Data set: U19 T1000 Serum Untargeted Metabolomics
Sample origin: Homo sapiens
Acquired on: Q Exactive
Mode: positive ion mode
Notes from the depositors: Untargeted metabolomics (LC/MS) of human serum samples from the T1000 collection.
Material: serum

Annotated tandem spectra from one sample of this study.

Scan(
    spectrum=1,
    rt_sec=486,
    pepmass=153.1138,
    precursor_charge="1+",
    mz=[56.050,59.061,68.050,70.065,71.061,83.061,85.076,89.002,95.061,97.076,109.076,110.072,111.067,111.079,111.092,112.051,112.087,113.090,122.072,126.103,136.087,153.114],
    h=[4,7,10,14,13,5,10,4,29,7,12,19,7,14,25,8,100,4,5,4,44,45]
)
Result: Composition C7H13N4+; not identified further. (p = 1.00)

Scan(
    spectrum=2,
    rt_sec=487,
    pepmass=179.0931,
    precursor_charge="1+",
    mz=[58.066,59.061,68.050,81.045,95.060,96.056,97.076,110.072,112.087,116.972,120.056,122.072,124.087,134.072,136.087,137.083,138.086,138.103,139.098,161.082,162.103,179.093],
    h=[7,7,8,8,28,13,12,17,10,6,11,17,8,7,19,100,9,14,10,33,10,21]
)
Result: Composition C8H11N4O+; not identified further. (p = 0.98)

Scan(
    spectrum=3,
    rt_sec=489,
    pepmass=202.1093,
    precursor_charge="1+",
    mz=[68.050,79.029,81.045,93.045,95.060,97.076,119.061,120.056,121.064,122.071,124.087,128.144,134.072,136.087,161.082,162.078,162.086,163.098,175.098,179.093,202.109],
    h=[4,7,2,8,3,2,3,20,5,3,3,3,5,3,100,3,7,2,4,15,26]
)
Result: Composition C10H12N5+; not identified further. (p = 0.99)

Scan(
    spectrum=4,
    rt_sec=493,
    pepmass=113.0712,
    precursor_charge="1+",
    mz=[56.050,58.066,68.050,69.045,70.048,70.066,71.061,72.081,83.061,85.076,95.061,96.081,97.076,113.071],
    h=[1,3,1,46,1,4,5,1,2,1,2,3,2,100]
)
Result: Composition C5H9N2O+; not identified further. (p = 1.00)

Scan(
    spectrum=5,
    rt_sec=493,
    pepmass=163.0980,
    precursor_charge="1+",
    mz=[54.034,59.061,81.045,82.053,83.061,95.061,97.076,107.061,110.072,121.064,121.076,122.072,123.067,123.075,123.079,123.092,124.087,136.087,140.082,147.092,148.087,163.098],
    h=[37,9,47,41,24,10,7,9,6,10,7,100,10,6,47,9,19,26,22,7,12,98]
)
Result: Composition C8H11N4+; not identified further. (p = 1.00)

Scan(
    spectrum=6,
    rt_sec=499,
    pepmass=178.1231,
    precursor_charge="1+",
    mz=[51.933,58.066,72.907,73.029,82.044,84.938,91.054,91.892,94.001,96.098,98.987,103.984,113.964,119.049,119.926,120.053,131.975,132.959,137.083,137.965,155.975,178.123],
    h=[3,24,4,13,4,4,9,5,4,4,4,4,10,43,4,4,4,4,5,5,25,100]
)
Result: Ion C11H16NO+, likely [M+H]+ of C11H15NO; structure open. (p = 0.94)

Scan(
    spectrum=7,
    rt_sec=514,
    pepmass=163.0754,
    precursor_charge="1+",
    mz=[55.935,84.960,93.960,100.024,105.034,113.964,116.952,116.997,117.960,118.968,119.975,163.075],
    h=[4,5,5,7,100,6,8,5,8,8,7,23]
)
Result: Ion C10H11O2+, likely [M+H]+ of C10H10O2; structure open. (p = 0.97).
Candidates for C10H10O2 [M+H]+, with the chance of each: Benzoylacetone, CC(=O)CC(=O)c1ccccc1: 0.33; 1-(7-methoxycyclohepta-1,3,4,6-tetraen-1-yl)ethanone, COC1=CC=C=CC=C1C(C)=O: 0.08; 3-methyl-2,4-benzodioxepine, CC1OC=c2ccccc2=CO1: 0.06; Allyl benzoate, C=CCOC(=O)c1ccccc1: 0.06; something else: 0.47

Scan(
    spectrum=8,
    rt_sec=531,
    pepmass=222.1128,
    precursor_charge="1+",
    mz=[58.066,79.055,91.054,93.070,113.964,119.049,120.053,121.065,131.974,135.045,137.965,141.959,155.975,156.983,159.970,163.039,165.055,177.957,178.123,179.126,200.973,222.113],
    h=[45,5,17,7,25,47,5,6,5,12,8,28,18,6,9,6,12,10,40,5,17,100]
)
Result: Composition C12H16NO3+; not identified further. (p = 1.00)

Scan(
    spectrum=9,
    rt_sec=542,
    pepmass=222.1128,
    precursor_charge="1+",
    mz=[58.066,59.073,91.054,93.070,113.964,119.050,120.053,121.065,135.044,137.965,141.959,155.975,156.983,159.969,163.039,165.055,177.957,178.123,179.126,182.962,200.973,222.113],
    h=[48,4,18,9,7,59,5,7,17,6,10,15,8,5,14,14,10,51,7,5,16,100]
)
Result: Composition C12H16NO3+; not identified further. (p = 1.00)

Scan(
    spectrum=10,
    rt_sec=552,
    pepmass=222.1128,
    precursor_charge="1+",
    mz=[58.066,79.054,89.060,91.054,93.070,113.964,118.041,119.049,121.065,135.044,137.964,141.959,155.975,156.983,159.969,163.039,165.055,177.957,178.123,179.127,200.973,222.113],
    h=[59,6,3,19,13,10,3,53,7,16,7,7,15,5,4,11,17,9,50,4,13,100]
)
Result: Composition C12H16NO3+; not identified further. (p = 1.00)

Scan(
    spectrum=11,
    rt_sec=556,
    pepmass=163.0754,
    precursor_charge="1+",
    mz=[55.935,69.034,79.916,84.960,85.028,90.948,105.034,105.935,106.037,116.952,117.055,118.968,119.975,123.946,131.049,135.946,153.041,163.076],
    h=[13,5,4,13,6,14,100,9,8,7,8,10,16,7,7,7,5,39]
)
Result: Ion C10H11O2+, likely [M+H]+ of C10H10O2; structure open. (p = 0.91).
Candidates for C10H10O2 [M+H]+, with the chance of each: Benzoylacetone, CC(=O)CC(=O)c1ccccc1: 0.28; Allyl benzoate, C=CCOC(=O)c1ccccc1: 0.11; 1-(7-methoxycyclohepta-1,3,4,6-tetraen-1-yl)ethanone, COC1=CC=C=CC=C1C(C)=O: 0.04; something else: 0.57

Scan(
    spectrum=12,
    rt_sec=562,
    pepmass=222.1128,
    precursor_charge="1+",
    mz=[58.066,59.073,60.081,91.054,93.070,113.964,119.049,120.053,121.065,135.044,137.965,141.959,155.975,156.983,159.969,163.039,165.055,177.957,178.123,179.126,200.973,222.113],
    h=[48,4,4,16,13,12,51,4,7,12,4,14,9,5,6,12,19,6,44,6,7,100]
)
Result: Composition C12H16NO3+; not identified further. (p = 1.00)

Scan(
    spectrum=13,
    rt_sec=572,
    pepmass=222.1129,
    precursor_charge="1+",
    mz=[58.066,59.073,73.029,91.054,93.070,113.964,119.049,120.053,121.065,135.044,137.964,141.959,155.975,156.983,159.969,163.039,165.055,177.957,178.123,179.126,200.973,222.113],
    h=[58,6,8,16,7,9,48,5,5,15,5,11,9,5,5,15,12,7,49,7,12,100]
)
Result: Composition C12H16NO3+; not identified further. (p = 1.00)

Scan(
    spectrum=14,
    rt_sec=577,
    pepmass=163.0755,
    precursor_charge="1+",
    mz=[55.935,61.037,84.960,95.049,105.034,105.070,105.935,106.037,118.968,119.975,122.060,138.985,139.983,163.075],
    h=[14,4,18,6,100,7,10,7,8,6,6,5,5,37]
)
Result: Composition C10H11O2+; not identified further. May be an in-source fragment. (p = 0.98)

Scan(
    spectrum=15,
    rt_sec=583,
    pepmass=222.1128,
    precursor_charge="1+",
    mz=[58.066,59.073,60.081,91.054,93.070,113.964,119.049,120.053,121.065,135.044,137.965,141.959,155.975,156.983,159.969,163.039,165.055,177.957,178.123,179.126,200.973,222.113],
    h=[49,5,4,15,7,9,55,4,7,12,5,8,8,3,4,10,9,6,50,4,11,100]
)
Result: Composition C12H16NO3+; not identified further. (p = 1.00)

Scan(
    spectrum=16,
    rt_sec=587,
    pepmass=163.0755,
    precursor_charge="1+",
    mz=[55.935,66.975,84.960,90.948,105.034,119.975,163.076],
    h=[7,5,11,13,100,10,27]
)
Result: Composition C10H11O2+; not identified further. May be an in-source fragment. (p = 0.99)

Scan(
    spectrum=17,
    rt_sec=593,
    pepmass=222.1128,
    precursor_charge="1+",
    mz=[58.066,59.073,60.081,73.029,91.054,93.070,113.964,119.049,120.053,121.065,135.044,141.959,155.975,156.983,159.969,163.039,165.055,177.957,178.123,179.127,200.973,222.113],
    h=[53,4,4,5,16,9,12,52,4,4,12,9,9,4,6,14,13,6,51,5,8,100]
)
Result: Composition C12H16NO3+; not identified further. (p = 1.00)

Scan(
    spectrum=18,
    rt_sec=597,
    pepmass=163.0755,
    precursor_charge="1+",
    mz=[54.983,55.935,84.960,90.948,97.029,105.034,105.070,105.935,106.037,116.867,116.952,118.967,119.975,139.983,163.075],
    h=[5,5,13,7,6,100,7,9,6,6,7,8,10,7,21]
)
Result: Ion C10H11O2+, likely [M+H]+ of C10H10O2; structure open. (p = 0.94).
Candidates for C10H10O2 [M+H]+, with the chance of each: Benzoylacetone, CC(=O)CC(=O)c1ccccc1: 0.36; 1-hexa-1,3,5-triynoxybutan-2-ol, C#CC#CC#COCC(O)CC: 0.18; 1-(7-methoxycyclohepta-1,3,4,6-tetraen-1-yl)ethanone, COC1=CC=C=CC=C1C(C)=O: 0.10; something else: 0.36
